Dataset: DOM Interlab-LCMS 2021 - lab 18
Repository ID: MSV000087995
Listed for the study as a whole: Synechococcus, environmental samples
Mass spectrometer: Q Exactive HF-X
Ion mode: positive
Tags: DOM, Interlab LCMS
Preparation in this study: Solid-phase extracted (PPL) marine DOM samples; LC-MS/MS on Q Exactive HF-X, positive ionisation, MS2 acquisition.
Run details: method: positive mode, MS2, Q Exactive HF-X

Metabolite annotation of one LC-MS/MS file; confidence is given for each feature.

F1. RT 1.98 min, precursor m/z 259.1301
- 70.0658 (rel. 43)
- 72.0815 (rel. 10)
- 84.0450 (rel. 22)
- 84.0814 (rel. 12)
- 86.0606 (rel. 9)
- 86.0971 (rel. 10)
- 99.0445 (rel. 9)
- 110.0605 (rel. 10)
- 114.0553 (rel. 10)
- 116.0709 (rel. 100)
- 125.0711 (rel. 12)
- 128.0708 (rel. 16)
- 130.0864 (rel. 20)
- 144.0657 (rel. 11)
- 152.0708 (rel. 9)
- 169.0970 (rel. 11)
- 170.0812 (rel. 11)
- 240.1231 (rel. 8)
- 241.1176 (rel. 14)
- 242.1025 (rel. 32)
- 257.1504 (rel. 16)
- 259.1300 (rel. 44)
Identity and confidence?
Ion C11H19N2O5+, likely [M+H]+ of C11H18N2O5; structure open. Likely class: Carboxylic acids and derivatives.
Peak formulas, by exact mass: 70.0658 C4H8N+ | 72.0815 C4H10N+ | 84.0450 C4H6NO+ | 84.0814 C5H10N+ | 86.0606 C4H8NO+ | 86.0971 C5H12N+ | 99.0445 C5H7O2+ | 110.0605 C6H8NO+ | 114.0553 C5H8NO2+ | 116.0709 C5H10NO2+ | 125.0711 C6H9N2O+ | 128.0708 C6H10NO2+ | 130.0864 C6H12NO2+ | 144.0657 C6H10NO3+ | 152.0708 C8H10NO2+ | 169.0970 C8H13N2O2+ | 170.0812 C8H12NO3+ | 241.1176 C11H17N2O4+ | 242.1025 C11H16NO5+ | 259.1300 C11H19N2O5+ precursor

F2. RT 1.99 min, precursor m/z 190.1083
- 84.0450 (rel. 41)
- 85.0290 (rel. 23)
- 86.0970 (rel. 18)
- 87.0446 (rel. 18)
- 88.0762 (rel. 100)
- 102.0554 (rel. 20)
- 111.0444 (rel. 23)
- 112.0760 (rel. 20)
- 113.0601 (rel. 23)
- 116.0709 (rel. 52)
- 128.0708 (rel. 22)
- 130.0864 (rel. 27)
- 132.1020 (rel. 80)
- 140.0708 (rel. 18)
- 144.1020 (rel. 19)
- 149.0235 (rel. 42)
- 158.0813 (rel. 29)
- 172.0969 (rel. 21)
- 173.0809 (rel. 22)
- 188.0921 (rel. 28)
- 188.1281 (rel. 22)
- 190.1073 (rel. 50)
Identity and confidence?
Composition C8H16NO4+; not identified further.
Peak formulas, by exact mass: 84.0450 C4H6NO+ | 85.0290 C4H5O2+ | 86.0970 C5H12N+ | 87.0446 C4H7O2+ | 88.0762 C4H10NO+ | 102.0554 C4H8NO2+ | 111.0444 C6H7O2+ | 112.0760 C6H10NO+ | 113.0601 C6H9O2+ | 116.0709 C5H10NO2+ | 128.0708 C6H10NO2+ | 130.0864 C6H12NO2+ | 132.1020 C6H14NO2+ | 140.0708 C7H10NO2+ | 144.1020 C7H14NO2+ | 158.0813 C7H12NO3+ | 172.0969 C8H14NO3+ | 173.0809 C8H13O4+ | 190.1073 C8H16NO4+ precursor

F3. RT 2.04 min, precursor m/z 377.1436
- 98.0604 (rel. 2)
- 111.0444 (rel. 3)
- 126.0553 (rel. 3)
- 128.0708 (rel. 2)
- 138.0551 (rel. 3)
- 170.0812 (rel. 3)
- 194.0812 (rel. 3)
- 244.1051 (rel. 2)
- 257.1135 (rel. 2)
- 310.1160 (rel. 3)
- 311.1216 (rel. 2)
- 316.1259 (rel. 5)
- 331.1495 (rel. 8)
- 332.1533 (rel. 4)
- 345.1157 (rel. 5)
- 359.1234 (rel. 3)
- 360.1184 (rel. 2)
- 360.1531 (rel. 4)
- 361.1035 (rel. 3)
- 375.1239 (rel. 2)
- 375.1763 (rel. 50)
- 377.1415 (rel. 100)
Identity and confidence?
No confident match or formula.

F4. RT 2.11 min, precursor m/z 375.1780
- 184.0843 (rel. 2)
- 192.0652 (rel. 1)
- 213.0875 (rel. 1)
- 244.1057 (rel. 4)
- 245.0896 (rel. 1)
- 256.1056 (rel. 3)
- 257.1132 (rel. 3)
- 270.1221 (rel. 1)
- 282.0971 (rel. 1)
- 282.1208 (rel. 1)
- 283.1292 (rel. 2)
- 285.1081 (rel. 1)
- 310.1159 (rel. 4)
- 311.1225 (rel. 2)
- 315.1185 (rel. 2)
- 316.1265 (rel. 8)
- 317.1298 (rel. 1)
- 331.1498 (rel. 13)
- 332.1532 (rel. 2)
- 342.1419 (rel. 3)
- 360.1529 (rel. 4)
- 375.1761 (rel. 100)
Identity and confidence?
Ion C16H27N2O8+, likely [M+H]+ of C16H26N2O8; structure open.
Peak formulas, by exact mass: 184.0843 C8H12N2O3+• | 192.0652 C10H10NO3+ | 213.0875 C9H13N2O4+ | 244.1057 C10H16N2O5+• | 245.0896 C10H15NO6+• | 256.1056 C11H16N2O5+• | 257.1132 C11H17N2O5+ | 282.0971 C13H16NO6+ | 283.1292 C13H19N2O5+ | 285.1081 C12H17N2O6+ | 310.1159 C14H18N2O6+• | 311.1225 C14H19N2O6+ | 315.1185 C13H19N2O7+ | 316.1265 C13H20N2O7+• | 331.1498 C14H23N2O7+ | 342.1419 C15H22N2O7+• | 360.1529 C15H24N2O8+• | 375.1761 C16H27N2O8+ precursor

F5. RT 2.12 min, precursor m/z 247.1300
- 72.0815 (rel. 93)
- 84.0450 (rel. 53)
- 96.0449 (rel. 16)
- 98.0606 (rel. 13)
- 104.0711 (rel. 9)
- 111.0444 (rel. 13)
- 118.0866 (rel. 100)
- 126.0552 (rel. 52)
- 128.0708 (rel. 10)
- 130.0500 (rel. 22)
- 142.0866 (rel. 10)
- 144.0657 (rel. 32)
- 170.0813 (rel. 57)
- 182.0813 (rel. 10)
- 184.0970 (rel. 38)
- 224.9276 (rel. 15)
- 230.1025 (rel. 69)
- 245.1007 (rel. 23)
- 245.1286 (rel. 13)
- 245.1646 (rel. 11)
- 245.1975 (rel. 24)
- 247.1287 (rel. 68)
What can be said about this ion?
Ion C10H19N2O5+, likely [M+H]+ of C10H18N2O5; structure open. Likely class: Carboxylic acids and derivatives.
Peak formulas, by exact mass: 72.0815 C4H10N+ | 84.0450 C4H6NO+ | 96.0449 C5H6NO+ | 98.0606 C5H8NO+ | 104.0711 C4H10NO2+ | 111.0444 C6H7O2+ | 118.0866 C5H12NO2+ | 126.0552 C6H8NO2+ | 128.0708 C6H10NO2+ | 130.0500 C5H8NO3+ | 142.0866 C7H12NO2+ | 144.0657 C6H10NO3+ | 170.0813 C8H12NO3+ | 182.0813 C9H12NO3+ | 184.0970 C9H14NO3+ | 230.1025 C10H16NO5+ | 247.1287 C10H19N2O5+ precursor
Candidates for C10H18N2O5 [M+H]+, with the chance of each: gamma-glutamylvaline, CC(C)C(NC(=O)CCC(N)C(=O)O)C(=O)O (20%) | 2-amino-5-[[(1S)-1-carboxybutyl]amino]-5-oxopentanoic acid, CCCC(NC(=O)CCC(N)C(=O)O)C(=O)O (8%) | other (72%)

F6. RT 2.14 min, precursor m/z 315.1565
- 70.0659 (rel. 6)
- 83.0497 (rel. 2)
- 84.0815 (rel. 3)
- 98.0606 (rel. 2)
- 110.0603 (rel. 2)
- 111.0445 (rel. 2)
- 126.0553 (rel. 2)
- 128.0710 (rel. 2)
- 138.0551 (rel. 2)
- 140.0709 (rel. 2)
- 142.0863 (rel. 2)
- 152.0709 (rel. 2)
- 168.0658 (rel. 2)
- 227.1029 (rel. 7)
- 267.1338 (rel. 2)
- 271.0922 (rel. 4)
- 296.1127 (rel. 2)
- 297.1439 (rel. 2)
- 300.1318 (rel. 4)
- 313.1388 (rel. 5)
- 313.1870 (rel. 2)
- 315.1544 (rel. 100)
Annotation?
Composition C14H23N2O6+; not identified further.
Peak formulas, by exact mass: 70.0659 C4H8N+ | 83.0497 C5H7O+ | 84.0815 C5H10N+ | 98.0606 C5H8NO+ | 110.0603 C6H8NO+ | 111.0445 C6H7O2+ | 126.0553 C6H8NO2+ | 128.0710 C6H10NO2+ | 138.0551 C7H8NO2+ | 140.0709 C7H10NO2+ | 142.0863 C7H12NO2+ | 152.0709 C8H10NO2+ | 168.0658 C8H10NO3+ | 227.1029 C10H15N2O4+ | 267.1338 C13H19N2O4+ | 271.0922 C11H15N2O6+ | 297.1439 C14H21N2O5+ | 300.1318 C13H20N2O6+• | 315.1544 C14H23N2O6+ precursor

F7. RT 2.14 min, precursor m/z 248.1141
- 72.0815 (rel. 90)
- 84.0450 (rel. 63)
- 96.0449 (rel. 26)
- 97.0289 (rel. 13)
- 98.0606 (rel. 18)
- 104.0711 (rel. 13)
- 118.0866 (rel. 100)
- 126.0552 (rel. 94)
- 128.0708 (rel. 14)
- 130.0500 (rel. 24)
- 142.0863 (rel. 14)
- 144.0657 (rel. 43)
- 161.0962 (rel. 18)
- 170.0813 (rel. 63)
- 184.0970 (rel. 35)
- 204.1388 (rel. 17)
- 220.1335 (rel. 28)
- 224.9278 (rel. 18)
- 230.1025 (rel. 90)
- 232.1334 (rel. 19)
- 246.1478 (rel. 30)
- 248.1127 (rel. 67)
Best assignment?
Ion formula probably C10H18NO6+.
Peak formulas, by exact mass: 72.0815 C4H10N+ | 84.0450 C4H6NO+ | 96.0449 C5H6NO+ | 97.0289 C5H5O2+ | 98.0606 C5H8NO+ | 104.0711 C4H10NO2+ | 118.0866 C5H12NO2+ | 126.0552 C6H8NO2+ | 128.0708 C6H10NO2+ | 130.0500 C5H8NO3+ | 142.0863 C7H12NO2+ | 144.0657 C6H10NO3+ | 170.0813 C8H12NO3+ | 184.0970 C9H14NO3+ | 230.1025 C10H16NO5+ | 248.1127 C10H18NO6+ precursor

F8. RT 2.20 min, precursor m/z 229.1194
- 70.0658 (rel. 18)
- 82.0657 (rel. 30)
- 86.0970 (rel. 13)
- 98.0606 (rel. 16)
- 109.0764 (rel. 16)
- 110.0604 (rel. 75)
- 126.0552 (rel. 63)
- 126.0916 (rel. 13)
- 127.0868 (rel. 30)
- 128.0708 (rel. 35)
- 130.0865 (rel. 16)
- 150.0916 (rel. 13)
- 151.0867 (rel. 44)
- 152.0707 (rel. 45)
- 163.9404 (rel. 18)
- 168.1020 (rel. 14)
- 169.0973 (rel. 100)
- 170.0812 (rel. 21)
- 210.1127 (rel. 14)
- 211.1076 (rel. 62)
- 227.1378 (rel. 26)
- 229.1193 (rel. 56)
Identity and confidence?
Composition C10H17N2O4+; not identified further.
Peak formulas, by exact mass: 70.0658 C4H8N+ | 82.0657 C5H8N+ | 86.0970 C5H12N+ | 98.0606 C5H8NO+ | 109.0764 C6H9N2+ | 110.0604 C6H8NO+ | 126.0552 C6H8NO2+ | 126.0916 C7H12NO+ | 127.0868 C6H11N2O+ | 128.0708 C6H10NO2+ | 130.0865 C6H12NO2+ | 150.0916 C9H12NO+ | 151.0867 C8H11N2O+ | 152.0707 C8H10NO2+ | 168.1020 C9H14NO2+ | 169.0973 C8H13N2O2+ | 170.0812 C8H12NO3+ | 211.1076 C10H15N2O3+ | 229.1193 C10H17N2O4+ precursor

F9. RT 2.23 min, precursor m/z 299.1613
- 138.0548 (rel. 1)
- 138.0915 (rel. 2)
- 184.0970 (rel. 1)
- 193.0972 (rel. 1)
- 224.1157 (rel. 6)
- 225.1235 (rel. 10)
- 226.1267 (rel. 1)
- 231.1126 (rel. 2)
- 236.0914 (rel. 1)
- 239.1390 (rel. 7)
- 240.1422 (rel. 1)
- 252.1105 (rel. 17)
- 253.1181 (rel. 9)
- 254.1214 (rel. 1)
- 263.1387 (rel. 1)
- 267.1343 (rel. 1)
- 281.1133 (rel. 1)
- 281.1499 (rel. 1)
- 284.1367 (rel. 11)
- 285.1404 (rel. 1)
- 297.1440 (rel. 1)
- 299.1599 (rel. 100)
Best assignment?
Ion C14H23N2O5+, likely [M+H]+ of C14H22N2O5; structure open.
Peak formulas, by exact mass: 138.0548 C7H8NO2+ | 138.0915 C8H12NO+ | 184.0970 C9H14NO3+ | 193.0972 C10H13N2O2+ | 224.1157 C11H16N2O3+• | 225.1235 C11H17N2O3+ | 231.1126 C13H15N2O2+ | 236.0914 C12H14NO4+ | 239.1390 C12H19N2O3+ | 252.1105 C12H16N2O4+• | 253.1181 C12H17N2O4+ | 263.1387 C14H19N2O3+ | 267.1343 C13H19N2O4+ | 281.1499 C14H21N2O4+ | 284.1367 C13H20N2O5+• | 299.1599 C14H23N2O5+ precursor

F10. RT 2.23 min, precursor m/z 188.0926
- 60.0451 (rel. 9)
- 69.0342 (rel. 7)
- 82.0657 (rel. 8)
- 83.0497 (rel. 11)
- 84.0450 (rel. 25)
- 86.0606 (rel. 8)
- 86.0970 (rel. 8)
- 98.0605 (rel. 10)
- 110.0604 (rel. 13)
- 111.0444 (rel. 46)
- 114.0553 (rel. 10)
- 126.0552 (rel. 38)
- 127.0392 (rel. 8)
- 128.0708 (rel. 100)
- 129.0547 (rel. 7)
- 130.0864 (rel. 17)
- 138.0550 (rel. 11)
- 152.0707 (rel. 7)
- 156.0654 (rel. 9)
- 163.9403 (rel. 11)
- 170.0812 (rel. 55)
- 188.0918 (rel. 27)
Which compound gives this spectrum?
Composition C8H14NO4+; not identified further. May be an in-source fragment.
Peak formulas, by exact mass: 60.0451 C2H6NO+ | 69.0342 C4H5O+ | 82.0657 C5H8N+ | 83.0497 C5H7O+ | 84.0450 C4H6NO+ | 86.0606 C4H8NO+ | 86.0970 C5H12N+ | 98.0605 C5H8NO+ | 110.0604 C6H8NO+ | 111.0444 C6H7O2+ | 114.0553 C5H8NO2+ | 126.0552 C6H8NO2+ | 127.0392 C6H7O3+ | 128.0708 C6H10NO2+ | 129.0547 C6H9O3+ | 130.0864 C6H12NO2+ | 138.0550 C7H8NO2+ | 152.0707 C8H10NO2+ | 156.0654 C7H10NO3+ | 170.0812 C8H12NO3+ | 188.0918 C8H14NO4+ precursor

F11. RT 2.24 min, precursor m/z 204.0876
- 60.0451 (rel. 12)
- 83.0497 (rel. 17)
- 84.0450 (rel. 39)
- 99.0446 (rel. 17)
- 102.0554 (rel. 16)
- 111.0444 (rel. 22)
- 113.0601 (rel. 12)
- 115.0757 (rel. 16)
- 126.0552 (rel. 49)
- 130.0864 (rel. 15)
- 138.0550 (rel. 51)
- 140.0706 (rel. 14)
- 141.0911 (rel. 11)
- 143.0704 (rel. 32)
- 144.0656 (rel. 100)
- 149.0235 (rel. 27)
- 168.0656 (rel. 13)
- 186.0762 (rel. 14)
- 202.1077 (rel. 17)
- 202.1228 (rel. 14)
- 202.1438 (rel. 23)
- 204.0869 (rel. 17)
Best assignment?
Composition C8H14NO5+; not identified further.
Peak formulas, by exact mass: 60.0451 C2H6NO+ | 83.0497 C5H7O+ | 84.0450 C4H6NO+ | 99.0446 C5H7O2+ | 102.0554 C4H8NO2+ | 111.0444 C6H7O2+ | 113.0601 C6H9O2+ | 115.0757 C6H11O2+ | 126.0552 C6H8NO2+ | 130.0864 C6H12NO2+ | 138.0550 C7H8NO2+ | 140.0706 C7H10NO2+ | 143.0704 C7H11O3+ | 144.0656 C6H10NO3+ | 168.0656 C8H10NO3+ | 186.0762 C8H12NO4+ | 204.0869 C8H14NO5+ precursor

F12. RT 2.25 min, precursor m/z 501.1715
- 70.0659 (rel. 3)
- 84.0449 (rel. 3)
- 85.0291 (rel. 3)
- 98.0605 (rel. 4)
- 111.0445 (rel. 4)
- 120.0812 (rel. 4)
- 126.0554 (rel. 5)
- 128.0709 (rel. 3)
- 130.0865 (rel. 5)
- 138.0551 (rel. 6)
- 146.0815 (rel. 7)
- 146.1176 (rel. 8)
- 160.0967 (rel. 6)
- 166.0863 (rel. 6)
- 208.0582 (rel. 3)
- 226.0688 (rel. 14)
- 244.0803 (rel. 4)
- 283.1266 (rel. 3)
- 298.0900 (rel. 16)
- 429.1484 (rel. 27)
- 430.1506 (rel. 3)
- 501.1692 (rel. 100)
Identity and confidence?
Composition C19H30N2NaO12+; not identified further. Another ion of the same compound would help confirm this.
Peak formulas, by exact mass: 70.0659 C4H8N+ | 84.0449 C4H6NO+ | 85.0291 C4H5O2+ | 98.0605 C5H8NO+ | 111.0445 C6H7O2+ | 120.0812 C8H10N+ | 126.0554 C6H8NO2+ | 128.0709 C6H10NO2+ | 130.0865 C6H12NO2+ | 138.0551 C7H8NO2+ | 146.0815 C6H12NO3+ | 146.1176 C7H16NO2+ | 160.0967 C7H14NO3+ | 166.0863 C9H12NO2+ | 208.0582 C8H11NNaO4+ | 226.0688 C8H13NNaO5+ | 244.0803 C8H15NNaO6+ | 283.1266 C11H20N2NaO5+ | 298.0900 C11H17NNaO7+ | 429.1484 C16H26N2NaO10+ | 501.1692 C19H30N2NaO12+ precursor

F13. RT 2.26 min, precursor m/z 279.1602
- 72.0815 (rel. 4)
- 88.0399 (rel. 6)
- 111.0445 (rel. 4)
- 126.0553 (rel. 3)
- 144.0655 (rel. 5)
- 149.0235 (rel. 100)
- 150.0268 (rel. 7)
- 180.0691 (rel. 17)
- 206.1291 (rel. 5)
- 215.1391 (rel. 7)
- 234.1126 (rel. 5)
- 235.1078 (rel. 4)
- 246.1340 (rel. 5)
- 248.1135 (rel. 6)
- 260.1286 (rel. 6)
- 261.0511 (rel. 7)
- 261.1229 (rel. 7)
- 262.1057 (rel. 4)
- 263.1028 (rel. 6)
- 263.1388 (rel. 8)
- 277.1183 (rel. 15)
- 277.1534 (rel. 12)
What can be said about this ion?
Ion C16H23O4+, likely [M+H]+ of C16H22O4; structure open.
Peak formulas, by exact mass: 111.0445 C6H7O2+ | 149.0235 C8H5O3+
Candidates for C16H22O4 [M+H]+, with the chance of each: Dibutyl phthalate, CCCCOC(=O)c1ccccc1C(=O)OCCCC (24%) | Diisobutyl phthalate, CC(C)COC(=O)c1ccccc1C(=O)OCC(C)C (5%) | Butyl isobutyl phthalate, CCCCOC(=O)c1ccccc1C(=O)OCC(C)C (3%) | other (68%)

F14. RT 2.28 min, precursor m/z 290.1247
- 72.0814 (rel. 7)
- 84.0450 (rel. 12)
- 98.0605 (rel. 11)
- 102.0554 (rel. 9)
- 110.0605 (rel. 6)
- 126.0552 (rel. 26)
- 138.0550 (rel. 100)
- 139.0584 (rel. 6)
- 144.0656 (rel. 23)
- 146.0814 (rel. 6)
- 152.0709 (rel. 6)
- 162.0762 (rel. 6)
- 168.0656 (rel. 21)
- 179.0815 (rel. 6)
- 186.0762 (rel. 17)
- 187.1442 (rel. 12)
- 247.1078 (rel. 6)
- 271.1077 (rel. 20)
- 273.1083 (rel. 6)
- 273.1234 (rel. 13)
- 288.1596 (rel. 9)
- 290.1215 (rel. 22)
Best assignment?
Ion C12H20NO7+, likely [M+H]+ of C12H19NO7; structure open.
Peak formulas, by exact mass: 72.0814 C4H10N+ | 84.0450 C4H6NO+ | 98.0605 C5H8NO+ | 102.0554 C4H8NO2+ | 110.0605 C6H8NO+ | 126.0552 C6H8NO2+ | 138.0550 C7H8NO2+ | 144.0656 C6H10NO3+ | 146.0814 C6H12NO3+ | 152.0709 C8H10NO2+ | 162.0762 C6H12NO4+ | 168.0656 C8H10NO3+ | 186.0762 C8H12NO4+ | 290.1215 C12H20NO7+ precursor

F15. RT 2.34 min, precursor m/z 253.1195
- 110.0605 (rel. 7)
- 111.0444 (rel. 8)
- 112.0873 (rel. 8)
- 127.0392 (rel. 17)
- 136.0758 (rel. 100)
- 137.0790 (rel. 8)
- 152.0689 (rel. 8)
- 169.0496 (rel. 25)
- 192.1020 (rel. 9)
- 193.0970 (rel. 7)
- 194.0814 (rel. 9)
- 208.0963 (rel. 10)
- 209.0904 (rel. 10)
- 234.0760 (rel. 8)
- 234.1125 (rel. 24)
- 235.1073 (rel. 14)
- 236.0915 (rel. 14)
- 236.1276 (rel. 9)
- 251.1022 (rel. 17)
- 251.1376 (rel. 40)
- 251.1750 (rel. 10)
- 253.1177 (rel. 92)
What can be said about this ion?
Composition C12H17N2O4+; not identified further.
Peak formulas, by exact mass: 110.0605 C6H8NO+ | 111.0444 C6H7O2+ | 127.0392 C6H7O3+ | 136.0758 C8H10NO+ | 169.0496 C8H9O4+ | 192.1020 C11H14NO2+ | 193.0970 C10H13N2O2+ | 194.0814 C10H12NO3+ | 208.0963 C11H14NO3+ | 235.1073 C12H15N2O3+ | 236.0915 C12H14NO4+ | 253.1177 C12H17N2O4+ precursor

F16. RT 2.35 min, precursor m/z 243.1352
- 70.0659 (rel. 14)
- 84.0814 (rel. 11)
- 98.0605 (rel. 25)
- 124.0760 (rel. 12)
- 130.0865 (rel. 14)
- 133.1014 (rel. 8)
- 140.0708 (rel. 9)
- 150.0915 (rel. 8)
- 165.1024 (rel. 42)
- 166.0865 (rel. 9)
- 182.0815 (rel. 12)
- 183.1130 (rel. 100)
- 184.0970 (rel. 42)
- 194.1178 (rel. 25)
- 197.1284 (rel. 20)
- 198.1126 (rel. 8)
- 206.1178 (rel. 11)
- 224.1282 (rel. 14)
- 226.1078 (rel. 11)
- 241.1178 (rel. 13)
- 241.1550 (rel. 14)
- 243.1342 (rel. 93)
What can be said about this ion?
Composition C11H19N2O4+; not identified further.
Peak formulas, by exact mass: 70.0659 C4H8N+ | 84.0814 C5H10N+ | 98.0605 C5H8NO+ | 124.0760 C7H10NO+ | 130.0865 C6H12NO2+ | 133.1014 C10H13+ | 140.0708 C7H10NO2+ | 150.0915 C9H12NO+ | 165.1024 C9H13N2O+ | 166.0865 C9H12NO2+ | 182.0815 C9H12NO3+ | 183.1130 C9H15N2O2+ | 184.0970 C9H14NO3+ | 197.1284 C10H17N2O2+ | 198.1126 C10H16NO3+ | 226.1078 C11H16NO4+ | 243.1342 C11H19N2O4+ precursor

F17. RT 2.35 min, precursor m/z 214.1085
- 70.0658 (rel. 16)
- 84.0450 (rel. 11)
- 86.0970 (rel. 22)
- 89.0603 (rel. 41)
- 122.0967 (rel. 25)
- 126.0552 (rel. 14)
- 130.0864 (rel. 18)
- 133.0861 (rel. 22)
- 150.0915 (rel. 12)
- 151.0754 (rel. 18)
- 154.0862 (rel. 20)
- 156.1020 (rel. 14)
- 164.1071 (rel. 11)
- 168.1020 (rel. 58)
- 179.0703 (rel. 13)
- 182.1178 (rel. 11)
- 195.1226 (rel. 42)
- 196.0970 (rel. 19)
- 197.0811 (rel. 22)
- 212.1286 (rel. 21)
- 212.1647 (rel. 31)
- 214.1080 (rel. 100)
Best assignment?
Ion C10H16NO4+, likely [M+H]+ of C10H15NO4; structure open. Likely class: Carboxylic acids and derivatives.
Peak formulas, by exact mass: 70.0658 C4H8N+ | 84.0450 C4H6NO+ | 86.0970 C5H12N+ | 89.0603 C4H9O2+ | 122.0967 C8H12N+ | 126.0552 C6H8NO2+ | 130.0864 C6H12NO2+ | 133.0861 C6H13O3+ | 150.0915 C9H12NO+ | 151.0754 C9H11O2+ | 154.0862 C8H12NO2+ | 156.1020 C8H14NO2+ | 168.1020 C9H14NO2+ | 179.0703 C10H11O3+ | 196.0970 C10H14NO3+ | 197.0811 C10H13O4+ | 214.1080 C10H16NO4+ precursor

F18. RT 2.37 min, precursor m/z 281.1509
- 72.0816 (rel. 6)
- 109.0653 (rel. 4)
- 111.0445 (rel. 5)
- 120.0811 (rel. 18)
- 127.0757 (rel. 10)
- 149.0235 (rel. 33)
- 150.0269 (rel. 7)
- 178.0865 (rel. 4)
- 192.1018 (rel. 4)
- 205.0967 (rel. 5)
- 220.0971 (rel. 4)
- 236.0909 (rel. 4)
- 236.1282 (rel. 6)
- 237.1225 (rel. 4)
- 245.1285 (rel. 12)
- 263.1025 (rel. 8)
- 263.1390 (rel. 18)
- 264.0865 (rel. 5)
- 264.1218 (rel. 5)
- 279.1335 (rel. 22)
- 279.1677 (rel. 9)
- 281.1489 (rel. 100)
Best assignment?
Composition C14H21N2O4+; not identified further.
Peak formulas, by exact mass: 72.0816 C4H10N+ | 109.0653 C7H9O+ | 111.0445 C6H7O2+ | 120.0811 C8H10N+ | 127.0757 C7H11O2+ | 149.0235 C8H5O3+ | 178.0865 C10H12NO2+ | 192.1018 C11H14NO2+ | 205.0967 C11H13N2O2+ | 220.0971 C12H14NO3+ | 236.0909 C12H14NO4+ | 236.1282 C13H18NO3+ | 237.1225 C12H17N2O3+ | 245.1285 C14H17N2O2+ | 263.1390 C14H19N2O3+ | 281.1489 C14H21N2O4+ precursor

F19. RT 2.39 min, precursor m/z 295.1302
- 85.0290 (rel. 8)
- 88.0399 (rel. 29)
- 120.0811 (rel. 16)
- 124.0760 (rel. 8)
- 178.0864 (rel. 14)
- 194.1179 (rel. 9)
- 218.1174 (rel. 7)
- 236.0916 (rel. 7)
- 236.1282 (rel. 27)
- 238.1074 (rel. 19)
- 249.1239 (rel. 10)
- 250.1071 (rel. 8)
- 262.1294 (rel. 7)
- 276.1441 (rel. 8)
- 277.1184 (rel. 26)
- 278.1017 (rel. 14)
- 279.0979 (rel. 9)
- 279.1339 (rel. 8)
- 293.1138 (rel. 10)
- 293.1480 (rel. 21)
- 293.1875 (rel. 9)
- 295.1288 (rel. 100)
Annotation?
Ion C14H19N2O5+, likely [M+H]+ of C14H18N2O5; structure open.
Peak formulas, by exact mass: 85.0290 C4H5O2+ | 88.0399 C3H6NO2+ | 120.0811 C8H10N+ | 124.0760 C7H10NO+ | 178.0864 C10H12NO2+ | 194.1179 C11H16NO2+ | 218.1174 C13H16NO2+ | 236.0916 C12H14NO4+ | 236.1282 C13H18NO3+ | 238.1074 C12H16NO4+ | 249.1239 C13H17N2O3+ | 250.1071 C13H16NO4+ | 277.1184 C14H17N2O4+ | 278.1017 C14H16NO5+ | 279.0979 C13H15N2O5+ | 295.1288 C14H19N2O5+ precursor

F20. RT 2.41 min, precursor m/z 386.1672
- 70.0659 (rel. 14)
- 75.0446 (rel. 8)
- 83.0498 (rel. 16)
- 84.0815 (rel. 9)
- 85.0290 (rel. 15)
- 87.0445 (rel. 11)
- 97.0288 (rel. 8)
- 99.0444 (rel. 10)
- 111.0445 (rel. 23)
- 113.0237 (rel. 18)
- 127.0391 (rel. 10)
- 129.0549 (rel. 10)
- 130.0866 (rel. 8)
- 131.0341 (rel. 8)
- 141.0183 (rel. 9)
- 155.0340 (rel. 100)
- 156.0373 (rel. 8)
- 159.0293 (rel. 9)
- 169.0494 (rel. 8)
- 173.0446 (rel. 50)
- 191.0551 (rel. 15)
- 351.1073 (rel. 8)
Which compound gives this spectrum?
Ion C14H28NO11+, likely [M+NH4]+ of C14H24O11; structure open. Likely class: Organooxygen compounds.
Peak formulas, by exact mass: 75.0446 C3H7O2+ | 83.0498 C5H7O+ | 85.0290 C4H5O2+ | 87.0445 C4H7O2+ | 97.0288 C5H5O2+ | 99.0444 C5H7O2+ | 111.0445 C6H7O2+ | 113.0237 C5H5O3+ | 127.0391 C6H7O3+ | 129.0549 C6H9O3+ | 131.0341 C5H7O4+ | 141.0183 C6H5O4+ | 155.0340 C7H7O4+ | 159.0293 C6H7O5+ | 169.0494 C8H9O4+ | 173.0446 C7H9O5+ | 191.0551 C7H11O6+
